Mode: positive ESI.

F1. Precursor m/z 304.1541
strong (>30%): 304.1553 [C17H22NO4+ (precursor)]
weak (<5%): 135.0440 [C8H7O2+ (C9H15NO2 lost)] 195.0641 230.1188 [C14H16NO2+ (C3H6O2 lost)] 244.1346 [C15H18NO2+ (C2H4O2 lost)] 258.1494 [C16H20NO2+ (CH2O2 lost)] 272.1297 [C16H18NO3+ (CH4O lost)] 286.1482 286.1806 287.1392
-> Ion formula C17H22NO4+; adduct and structure open. Estimated probability 0.99. It comes off at 42 s.
Structure candidates for C17H21NO4 [M+H]+, most likely first: Hydromorphinol, CN1CCC23c4c5ccc(O)c4OC2C(O)CCC3(O)C1C5, p=23% | none of these, p=77%

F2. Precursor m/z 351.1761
strong (>30%): 301.1404 [C13H21N2O6+ (CH6O2 lost)] 302.1234 [C13H20NO7+ (CH7NO lost)] 319.1512 [C13H23N2O7+ (CH4O lost)]
medium (5-30%): 98.0606 [C5H8NO+] 167.0700 [C9H11O3+ (C5H16N2O5 lost)] 206.0812 [C11H12NO3+ (C3H15NO5 lost)] 224.0920 [C11H14NO4+ (C3H13NO4 lost)] 283.1286 333.1069 333.1700
-> C14H27N2O8+; most likely C14H26N2O8 as [M+H]+. No structure assigned. Likely class: Organooxygen compounds. Estimated probability 0.95. It comes off at 55 s.

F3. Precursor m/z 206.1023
strong (>30%): 98.0605 [C5H8NO+ (C3H8O4 lost)] 114.0552 [C5H8NO2+ (C3H8O3 lost)] 156.0655 [C7H10NO3+ (CH6O2 lost)] 174.1125
medium (5-30%): 88.0762 [C4H10NO+ (C4H6O4 lost)] 97.0289 [C5H5O2+ (C3H11NO3 lost)] 112.0760 [C6H10NO+ (C2H6O4 lost)] 118.0865 [C5H12NO2+ (C3H4O3 lost)] 126.0551 [C6H8NO2+ (C2H8O3 lost)] 174.0764 [C7H12NO4+ (CH4O lost)]
-> Ion formula C8H16NO5+; adduct and structure open. Estimated probability 1.00. It comes off at 57 s.

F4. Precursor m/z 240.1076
strong (>30%): 85.0290 [C4H5O2+ (C4H13NO5 lost)] 113.0236 [C5H5O3+ (C3H13NO4 lost)] 119.0341 [C4H7O4+ (C4H11NO3 lost)] 141.0181 [C6H5O4+ (C2H13NO3 lost)] 155.0338 [C7H7O4+ (CH11NO3 lost)] 173.0445 [C7H9O5+ (CH9NO2 lost)] 191.0551 [C7H11O6+ (CH7NO lost)]
medium (5-30%): 103.0395 [C4H7O3+ (C4H11NO4 lost)] 111.0444 [C6H7O2+ (C2H11NO5 lost)] 131.0339 [C5H7O4+ (C3H11NO3 lost)]
-> C8H18NO7+; most likely C8H14O7 as [M+NH4]+. No structure assigned. Estimated probability 0.97. It comes off at 60 s.

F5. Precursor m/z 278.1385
strong (>30%): 278.1400 [C15H20NO4+ (precursor)]
medium (5-30%): 83.0497 [C5H7O+ (C10H13NO3 lost)] 85.0291 [C4H5O2+ (C11H15NO2 lost)] 111.0446 [C6H7O2+ (C9H13NO2 lost)] 125.0601 [C7H9O2+ (C8H11NO2 lost)] 128.0705 [C6H10NO2+ (C9H10O2 lost)] 228.1218 246.1342 260.1273
weak (<5%): 110.0605 [C6H8NO+ (C9H12O3 lost)]
-> Ion formula C15H20NO4+; adduct and structure open. Estimated probability 0.99. It comes off at 99 s.

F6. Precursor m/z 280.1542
strong (>30%): 280.1558 [C15H22NO4+ (precursor)]
weak (<5%): 111.0443 [C6H7O2+ (C9H15NO2 lost)] 139.0393 [C7H7O3+ (C8H15NO lost)] 153.0548 [C8H9O3+ (C7H13NO lost)] 220.1339 [C13H18NO2+ (C2H4O2 lost)] 234.1116 234.1493 [C14H20NO2+ (CH2O2 lost)] 262.1065 262.1446 [C15H20NO3+ (H2O lost)] 263.1048
-> Ion formula C15H22NO4+; adduct and structure open. Estimated probability 0.92. It comes off at 115 s.

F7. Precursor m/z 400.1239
strong (>30%): 99.0446 [C5H7O2+] 111.0444 [C6H7O2+] 127.0392 [C6H7O3+] 155.0339 [C7H7O4+] 169.0496 [C8H9O4+] 347.1129 365.0871 [C17H17O9+ (H2O + NH3 lost)] 365.1250 383.0914 383.1444
-> Best ion formula, uncertain: C17H22NO10+. Estimated probability 0.76. It comes off at 131 s.

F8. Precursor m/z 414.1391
strong (>30%): 169.0497 [C8H9O4+] 315.1232 333.0972 [C17H17O7+ (CH7NO3 lost)] 333.1345 351.1093 [C17H19O8+ (CH5NO2 lost)] 361.0919 [C18H17O8+ (2 H2O + NH3 lost)] 361.1292 379.1028 [C18H19O9+ (H2O + NH3 lost)] 379.1412 397.1098
-> C18H24NO10+; most likely C18H20O10 as [M+NH4]+. No structure assigned. Estimated probability 0.95. It comes off at 160 s.

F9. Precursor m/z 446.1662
strong (>30%): 301.1077 [C17H17O5+ (C2H11NO6 lost)] 319.1182 [C17H19O6+ (C2H9NO5 lost)] 329.1024 [C18H17O6+ (CH11NO5 lost)] 347.1135 [C18H19O7+ (CH9NO4 lost)] 365.1240 [C18H21O8+ (CH7NO3 lost)] 375.1050 383.1376 393.1188 [C19H21O9+ (2 H2O + NH3 lost)] 411.0893 411.1336
-> C19H28NO11+; most likely C19H24O11 as [M+NH4]+. No structure assigned. Estimated probability 0.94. It comes off at 174 s.

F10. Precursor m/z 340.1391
strong (>30%): 139.0391 [C7H7O3+] 141.0547 [C7H9O3+ (C9H13NO4 lost)] 153.0545 [C8H9O3+ (C8H13NO4 lost)] 305.1033 [C16H17O6+ (H2O + NH3 lost)] 305.1398 308.1156 322.1298 [C16H20NO6+ (H2O lost)] 323.1181 323.1541 340.1412 [C16H22NO7+ (precursor)]
-> Ion formula C16H22NO7+; adduct and structure open. Estimated probability 1.00. It comes off at 210 s.

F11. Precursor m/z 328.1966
strong (>30%): 117.0549 [C5H9O3+]
medium (5-30%): 89.0603 [C4H9O2+] 133.0860 [C6H13O3+ (C7H17NO5 lost)] 265.1076 275.1281 293.1027 293.1385 310.1294 311.1153 311.1693
-> C13H30NO8+; most likely C13H26O8 as [M+NH4]+. No structure assigned. Estimated probability 0.97. It comes off at 227 s.
Structure candidates for C13H26O8 [M+NH4]+, most likely first: COC(=O)COCCOCCOCCOCCOCCO, p=18% | none of these, p=82%

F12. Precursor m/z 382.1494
strong (>30%): 301.1071 [C17H17O5+ (CH7NO3 lost)] 319.1180 [C17H19O6+ (CH5NO2 lost)] 329.1388 347.1128 [C18H19O7+ (H2O + NH3 lost)] 347.1500 350.1224 364.1405 [C18H22NO7+ (H2O lost)] 365.1247 [C18H21O8+ (NH3 lost)] 365.1625 382.1514 [C18H24NO8+ (precursor)]
-> Ion formula C18H24NO8+; adduct and structure open. Estimated probability 1.00. It comes off at 254 s.

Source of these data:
Source given for the study: environmental samples
Instrument: Q Exactive
Setting: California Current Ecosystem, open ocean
Extract: solid-phase extraction, PPL cartridge
Material: seawater dissolved organic matter
Project: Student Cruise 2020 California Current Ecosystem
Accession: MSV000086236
